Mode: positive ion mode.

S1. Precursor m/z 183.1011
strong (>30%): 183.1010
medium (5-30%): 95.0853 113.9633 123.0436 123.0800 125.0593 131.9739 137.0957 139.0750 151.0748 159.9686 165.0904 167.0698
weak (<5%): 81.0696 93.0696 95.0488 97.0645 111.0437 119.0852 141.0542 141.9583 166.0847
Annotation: Likely formula C10H14O3 ([M+H]+, ion C10H15O3+). Confidence 0.97. RT = 3.3 min.
Annotated peaks: 81.0696 C6H9+; 93.0696 C7H9+; 95.0488 C6H7O+; 95.0853 C7H11+; 97.0645 C6H9O+; 111.0437 C6H7O2+; 119.0852 C9H11+; 123.0436 C7H7O2+; 123.0800 C8H11O+; 125.0593 C7H9O2+; 137.0957 C9H13O+; 139.0750 C8H11O2+; 141.0542 C7H9O3+; 151.0748 C9H11O2+; 165.0904 C10H13O2+; 167.0698 C9H11O3+; 183.1010 C10H15O3+ precursor

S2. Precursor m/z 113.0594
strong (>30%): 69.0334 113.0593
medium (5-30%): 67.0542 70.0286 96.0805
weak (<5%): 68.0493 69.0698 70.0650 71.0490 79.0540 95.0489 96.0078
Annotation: The ion is C6H9O2+. Confidence 1.00. RT = 3.3 min.
Chance of each structure for C6H10O3 [M+H-H2O]+: (Hydroxyethyl)methacrylate, C=C(C)C(=O)OCCO: 39%; none of these: 61%
Annotated peaks: 67.0542 C5H7+; 69.0334 C4H5O+; 69.0698 C5H9+; 71.0490 C4H7O+; 95.0489 C6H7O+; 113.0593 C6H9O2+ precursor

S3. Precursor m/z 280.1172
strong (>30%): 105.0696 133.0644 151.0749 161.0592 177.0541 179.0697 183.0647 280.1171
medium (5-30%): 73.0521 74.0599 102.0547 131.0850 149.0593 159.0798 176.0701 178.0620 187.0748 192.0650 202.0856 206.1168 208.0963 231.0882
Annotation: The ion is C14H18NO5+. Confidence 0.99. RT = 3.3 min.
Annotated peaks: 74.0599 C3H8NO+; 102.0547 C4H8NO2+; 105.0696 C8H9+; 131.0850 C10H11+; 133.0644 C9H9O+; 149.0593 C9H9O2+; 151.0749 C9H11O2+; 159.0798 C11H11O+; 161.0592 C10H9O2+; 176.0701 C10H10NO2+; 177.0541 C10H9O3+; 178.0620 C10H10O3+•; 179.0697 C10H11O3+; 183.0647 C9H11O4+; 187.0748 C12H11O2+; 192.0650 C10H10NO3+; 202.0856 C12H12NO2+; 206.1168 C12H16NO2+; 208.0963 C11H14NO3+; 231.0882 C13H13NO3+•; 280.1171 C14H18NO5+ precursor

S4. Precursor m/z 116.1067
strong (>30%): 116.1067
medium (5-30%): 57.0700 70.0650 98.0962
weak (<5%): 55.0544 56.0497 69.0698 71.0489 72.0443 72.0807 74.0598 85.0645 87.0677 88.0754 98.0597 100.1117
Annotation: The ion is C6H14NO+. Confidence 1.00. RT = 3.3 min.
Annotated peaks: 57.0700 C4H9+; 69.0698 C5H9+; 70.0650 C4H8N+; 72.0807 C4H10N+; 88.0754 C4H10NO+; 98.0962 C6H12N+; 116.1067 C6H14NO+ precursor

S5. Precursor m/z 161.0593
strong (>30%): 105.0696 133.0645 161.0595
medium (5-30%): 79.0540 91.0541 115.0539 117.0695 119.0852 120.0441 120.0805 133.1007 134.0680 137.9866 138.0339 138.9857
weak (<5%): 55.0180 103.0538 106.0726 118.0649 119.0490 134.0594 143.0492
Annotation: The ion is C10H9O2+. Confidence 1.00. RT = 3.3 min.
Annotated peaks: 55.0180 C3H3O+; 79.0540 C6H7+; 91.0541 C7H7+; 105.0696 C8H9+; 115.0539 C9H7+; 117.0695 C9H9+; 133.0645 C9H9O+; 143.0492 C10H7O+; 161.0595 C10H9O2+ precursor

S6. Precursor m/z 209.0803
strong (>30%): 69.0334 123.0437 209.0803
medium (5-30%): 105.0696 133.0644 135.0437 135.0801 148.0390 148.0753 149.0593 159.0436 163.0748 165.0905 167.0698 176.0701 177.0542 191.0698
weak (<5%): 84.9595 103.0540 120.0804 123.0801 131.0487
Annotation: Precursor ion composition C11H13O4+; no structure assigned. RT = 3.3 min.
Annotated peaks: 69.0334 C4H5O+; 103.0540 C8H7+; 105.0696 C8H9+; 123.0437 C7H7O2+; 123.0801 C8H11O+; 131.0487 C9H7O+; 133.0644 C9H9O+; 135.0437 C8H7O2+; 135.0801 C9H11O+; 149.0593 C9H9O2+; 159.0436 C10H7O2+; 163.0748 C10H11O2+; 165.0905 C10H13O2+; 167.0698 C9H11O3+; 177.0542 C10H9O3+; 191.0698 C11H11O3+; 209.0803 C11H13O4+ precursor

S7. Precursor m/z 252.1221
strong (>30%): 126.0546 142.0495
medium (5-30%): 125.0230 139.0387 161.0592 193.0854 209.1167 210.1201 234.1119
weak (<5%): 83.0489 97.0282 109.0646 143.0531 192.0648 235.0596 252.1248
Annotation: Likely formula C13H17NO4 ([M+H]+, ion C13H18NO4+). Confidence 0.83. RT = 3.4 min.
Annotated peaks: 97.0282 C5H5O2+; 125.0230 C6H5O3+; 126.0546 C6H8NO2+; 139.0387 C7H7O3+; 142.0495 C6H8NO3+; 161.0592 C10H9O2+; 192.0648 C10H10NO3+; 193.0854 C11H13O3+; 209.1167 C12H17O3+; 234.1119 C13H16NO3+; 252.1248 C13H18NO4+ precursor

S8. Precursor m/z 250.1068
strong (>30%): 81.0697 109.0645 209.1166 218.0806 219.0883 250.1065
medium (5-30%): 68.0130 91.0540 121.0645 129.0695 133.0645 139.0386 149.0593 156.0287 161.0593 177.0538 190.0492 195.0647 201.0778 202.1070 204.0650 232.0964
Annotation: Likely formula C13H15NO4 ([M+H]+, ion C13H16NO4+). Confidence 0.95. RT = 3.4 min.
Annotated peaks: 68.0130 C3H2NO+; 81.0697 C6H9+; 91.0540 C7H7+; 109.0645 C7H9O+; 121.0645 C8H9O+; 129.0695 C10H9+; 133.0645 C9H9O+; 139.0386 C7H7O3+; 149.0593 C9H9O2+; 156.0287 C6H6NO4+; 161.0593 C10H9O2+; 177.0538 C10H9O3+; 190.0492 C10H8NO3+; 195.0647 C10H11O4+; 201.0778 C12H11NO2+•; 204.0650 C11H10NO3+; 218.0806 C12H12NO3+; 219.0883 C12H13NO3+•; 232.0964 C13H14NO3+; 250.1065 C13H16NO4+ precursor

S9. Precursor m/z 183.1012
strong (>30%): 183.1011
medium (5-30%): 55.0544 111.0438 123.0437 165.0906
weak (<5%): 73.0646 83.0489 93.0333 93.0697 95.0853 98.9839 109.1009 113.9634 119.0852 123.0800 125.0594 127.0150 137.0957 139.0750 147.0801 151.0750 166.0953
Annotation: Likely formula C10H14O3 ([M+H]+, ion C10H15O3+). Confidence 0.95. RT = 3.4 min.
Annotated peaks: 55.0544 C4H7+; 73.0646 C4H9O+; 83.0489 C5H7O+; 93.0333 C6H5O+; 93.0697 C7H9+; 95.0853 C7H11+; 109.1009 C8H13+; 111.0438 C6H7O2+; 119.0852 C9H11+; 123.0437 C7H7O2+; 123.0800 C8H11O+; 125.0594 C7H9O2+; 137.0957 C9H13O+; 139.0750 C8H11O2+; 147.0801 C10H11O+; 151.0750 C9H11O2+; 165.0906 C10H13O2+; 183.1011 C10H15O3+ precursor

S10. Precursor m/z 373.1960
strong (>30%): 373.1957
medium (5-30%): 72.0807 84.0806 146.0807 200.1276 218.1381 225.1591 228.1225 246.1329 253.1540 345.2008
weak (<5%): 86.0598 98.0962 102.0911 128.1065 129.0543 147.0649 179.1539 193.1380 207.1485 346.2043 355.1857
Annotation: Likely formula C17H28N2O7 ([M+H]+, ion C17H29N2O7+). Confidence 0.84. RT = 3.4 min.
Annotated peaks: 72.0807 C4H10N+; 84.0806 C5H10N+; 86.0598 C4H8NO+; 98.0962 C6H12N+; 102.0911 C5H12NO+; 128.1065 C7H14NO+; 129.0543 C6H9O3+; 146.0807 C6H12NO3+; 147.0649 C6H11O4+; 179.1539 C11H19N2+; 200.1276 C10H18NO3+; 207.1485 C12H19N2O+; 218.1381 C10H20NO4+; 225.1591 C12H21N2O2+; 228.1225 C11H18NO4+; 246.1329 C11H20NO5+; 253.1540 C13H21N2O3+; 345.2008 C16H29N2O6+; 355.1857 C17H27N2O6+; 373.1957 C17H29N2O7+ precursor

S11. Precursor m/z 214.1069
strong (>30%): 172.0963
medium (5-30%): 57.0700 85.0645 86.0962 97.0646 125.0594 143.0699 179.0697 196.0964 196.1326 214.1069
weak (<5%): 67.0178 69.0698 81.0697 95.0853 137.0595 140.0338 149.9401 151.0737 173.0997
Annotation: The ion is C10H16NO4+. Confidence 1.00. RT = 3.5 min.
Annotated peaks: 57.0700 C4H9+; 67.0178 C4H3O+; 85.0645 C5H9O+; 86.0962 C5H12N+; 97.0646 C6H9O+; 125.0594 C7H9O2+; 137.0595 C8H9O2+; 140.0338 C6H6NO3+; 143.0699 C7H11O3+; 172.0963 C8H14NO3+; 179.0697 C10H11O3+; 196.0964 C10H14NO3+; 214.1069 C10H16NO4+ precursor

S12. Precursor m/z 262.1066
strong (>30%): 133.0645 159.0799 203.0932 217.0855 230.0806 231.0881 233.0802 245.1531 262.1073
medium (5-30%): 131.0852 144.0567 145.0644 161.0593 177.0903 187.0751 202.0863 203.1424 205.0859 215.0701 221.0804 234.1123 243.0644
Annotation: The ion is C14H16NO4+. Confidence 0.99. RT = 3.5 min.
Annotated peaks: 131.0852 C10H11+; 133.0645 C9H9O+; 144.0567 C10H8O+•; 145.0644 C10H9O+; 159.0799 C11H11O+; 161.0593 C10H9O2+; 177.0903 C11H13O2+; 187.0751 C12H11O2+; 202.0863 C12H12NO2+; 203.0932 C12H13NO2+•; 205.0859 C12H13O3+; 215.0701 C13H11O3+; 217.0855 C13H13O3+; 221.0804 C12H13O4+; 230.0806 C13H12NO3+; 231.0881 C13H13NO3+•; 233.0802 C13H13O4+; 234.1123 C13H16NO3+; 262.1073 C14H16NO4+ precursor

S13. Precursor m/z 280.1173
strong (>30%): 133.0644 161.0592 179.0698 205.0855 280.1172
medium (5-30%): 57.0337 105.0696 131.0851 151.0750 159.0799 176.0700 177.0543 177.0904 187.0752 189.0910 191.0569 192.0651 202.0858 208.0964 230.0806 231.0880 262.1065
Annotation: The ion is C14H18NO5+. Confidence 0.99. RT = 3.5 min.
Annotated peaks: 57.0337 C3H5O+; 105.0696 C8H9+; 131.0851 C10H11+; 133.0644 C9H9O+; 151.0750 C9H11O2+; 159.0799 C11H11O+; 161.0592 C10H9O2+; 176.0700 C10H10NO2+; 177.0543 C10H9O3+; 177.0904 C11H13O2+; 179.0698 C10H11O3+; 187.0752 C12H11O2+; 189.0910 C12H13O2+; 191.0569 C10H9NO3+•; 192.0651 C10H10NO3+; 202.0858 C12H12NO2+; 205.0855 C12H13O3+; 208.0964 C11H14NO3+; 230.0806 C13H12NO3+; 231.0880 C13H13NO3+•; 262.1065 C14H16NO4+; 280.1172 C14H18NO5+ precursor

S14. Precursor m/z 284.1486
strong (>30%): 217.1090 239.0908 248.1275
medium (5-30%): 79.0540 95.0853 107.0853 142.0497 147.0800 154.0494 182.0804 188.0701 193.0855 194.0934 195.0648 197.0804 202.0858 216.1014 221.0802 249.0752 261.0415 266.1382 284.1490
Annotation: Ion formula probably C14H22NO5+. Confidence 0.83. RT = 3.5 min.
Annotated peaks: 79.0540 C6H7+; 95.0853 C7H11+; 107.0853 C8H11+; 142.0497 C6H8NO3+; 147.0800 C10H11O+; 154.0494 C7H8NO3+; 182.0804 C9H12NO3+; 188.0701 C11H10NO2+; 193.0855 C11H13O3+; 194.0934 C11H14O3+•; 195.0648 C10H11O4+; 197.0804 C10H13O4+; 202.0858 C12H12NO2+; 216.1014 C13H14NO2+; 217.1090 C13H15NO2+•; 221.0802 C12H13O4+; 239.0908 C12H15O5+; 248.1275 C14H18NO3+; 266.1382 C14H20NO4+; 284.1490 C14H22NO5+ precursor

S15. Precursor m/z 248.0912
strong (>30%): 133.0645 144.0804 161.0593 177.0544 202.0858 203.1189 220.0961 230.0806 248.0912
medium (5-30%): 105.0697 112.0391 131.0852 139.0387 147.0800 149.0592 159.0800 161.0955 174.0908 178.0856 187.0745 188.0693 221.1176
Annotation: The ion is C13H14NO4+. Confidence 0.98. RT = 3.5 min.
Annotated peaks: 105.0697 C8H9+; 112.0391 C5H6NO2+; 131.0852 C10H11+; 133.0645 C9H9O+; 139.0387 C7H7O3+; 144.0804 C10H10N+; 147.0800 C10H11O+; 149.0592 C9H9O2+; 159.0800 C11H11O+; 161.0593 C10H9O2+; 161.0955 C11H13O+; 174.0908 C11H12NO+; 177.0544 C10H9O3+; 178.0856 C10H12NO2+; 187.0745 C12H11O2+; 188.0693 C11H10NO2+; 202.0858 C12H12NO2+; 220.0961 C12H14NO3+; 230.0806 C13H12NO3+; 248.0912 C13H14NO4+ precursor

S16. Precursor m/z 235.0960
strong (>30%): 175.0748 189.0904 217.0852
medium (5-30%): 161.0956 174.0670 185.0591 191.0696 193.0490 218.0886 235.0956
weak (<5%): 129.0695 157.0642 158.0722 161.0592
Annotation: Likely formula C13H14O4 ([M+H]+, ion C13H15O4+). Confidence 0.94. RT = 3.5 min.
Annotated peaks: 161.0956 C11H13O+; 174.0670 C11H10O2+•; 175.0748 C11H11O2+; 185.0591 C12H9O2+; 189.0904 C12H13O2+; 191.0696 C11H11O3+; 193.0490 C10H9O4+; 217.0852 C13H13O3+; 235.0956 C13H15O4+ precursor

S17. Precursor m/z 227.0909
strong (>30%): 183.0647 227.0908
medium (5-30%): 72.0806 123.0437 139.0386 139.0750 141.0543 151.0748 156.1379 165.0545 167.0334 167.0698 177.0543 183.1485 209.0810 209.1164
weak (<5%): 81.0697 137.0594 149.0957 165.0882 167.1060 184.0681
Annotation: Likely formula C11H14O5 ([M+H]+, ion C11H15O5+). Confidence 0.95. RT = 3.5 min.
Chance of each structure for C11H14O5 [M+H]+: pyrenocine B, COc1cc(=O)oc(C)c1C(=O)CC(C)O: 21%; Isochlamydosporol, COc1cc(=O)oc2c1C(O)OC(C)C2C: 9%; none of these: 70%
Annotated peaks: 81.0697 C6H9+; 123.0437 C7H7O2+; 137.0594 C8H9O2+; 139.0386 C7H7O3+; 139.0750 C8H11O2+; 141.0543 C7H9O3+; 151.0748 C9H11O2+; 165.0545 C9H9O3+; 167.0334 C8H7O4+; 167.0698 C9H11O3+; 177.0543 C10H9O3+; 183.0647 C9H11O4+; 209.0810 C11H13O4+; 227.0908 C11H15O5+ precursor

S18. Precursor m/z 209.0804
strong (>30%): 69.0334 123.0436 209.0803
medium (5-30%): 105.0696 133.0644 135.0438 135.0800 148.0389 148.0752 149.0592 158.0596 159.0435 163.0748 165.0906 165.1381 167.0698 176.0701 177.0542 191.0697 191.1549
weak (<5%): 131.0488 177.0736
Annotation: Precursor ion composition C11H13O4+; no structure assigned. RT = 3.6 min.
Annotated peaks: 69.0334 C4H5O+; 105.0696 C8H9+; 123.0436 C7H7O2+; 131.0488 C9H7O+; 133.0644 C9H9O+; 135.0438 C8H7O2+; 135.0800 C9H11O+; 149.0592 C9H9O2+; 159.0435 C10H7O2+; 163.0748 C10H11O2+; 165.0906 C10H13O2+; 167.0698 C9H11O3+; 177.0542 C10H9O3+; 191.0697 C11H11O3+; 209.0803 C11H13O4+ precursor

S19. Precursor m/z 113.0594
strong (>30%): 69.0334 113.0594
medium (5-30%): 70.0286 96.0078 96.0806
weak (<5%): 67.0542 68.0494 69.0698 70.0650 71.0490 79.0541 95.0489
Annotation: The ion is C6H9O2+. Confidence 1.00. RT = 3.6 min.
Chance of each structure for C6H10O3 [M+H-H2O]+: (Hydroxyethyl)methacrylate, C=C(C)C(=O)OCCO: 39%; none of these: 61%
Annotated peaks: 67.0542 C5H7+; 69.0334 C4H5O+; 69.0698 C5H9+; 71.0490 C4H7O+; 95.0489 C6H7O+; 113.0594 C6H9O2+ precursor

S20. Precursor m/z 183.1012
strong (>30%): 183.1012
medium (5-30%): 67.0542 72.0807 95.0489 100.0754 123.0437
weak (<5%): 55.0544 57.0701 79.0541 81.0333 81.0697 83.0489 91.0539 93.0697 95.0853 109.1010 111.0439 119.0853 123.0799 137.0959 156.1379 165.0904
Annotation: The ion is C10H15O3+. Confidence 0.99. RT = 3.6 min.
Annotated peaks: 55.0544 C4H7+; 57.0701 C4H9+; 67.0542 C5H7+; 79.0541 C6H7+; 81.0333 C5H5O+; 81.0697 C6H9+; 83.0489 C5H7O+; 91.0539 C7H7+; 93.0697 C7H9+; 95.0489 C6H7O+; 95.0853 C7H11+; 109.1010 C8H13+; 111.0439 C6H7O2+; 119.0853 C9H11+; 123.0437 C7H7O2+; 123.0799 C8H11O+; 137.0959 C9H13O+; 165.0904 C10H13O2+; 183.1012 C10H15O3+ precursor

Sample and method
Organism: Alternaria
Mass spectrometer: Q Exactive
Study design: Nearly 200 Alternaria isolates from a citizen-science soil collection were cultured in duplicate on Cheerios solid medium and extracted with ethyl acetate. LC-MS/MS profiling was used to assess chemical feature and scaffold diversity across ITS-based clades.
Time: 3 weeks
Extract: ethyl acetate
Material: fungal culture extract
Method: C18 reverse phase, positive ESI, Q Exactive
Project: Chemical and Genetic Fungal Diversity
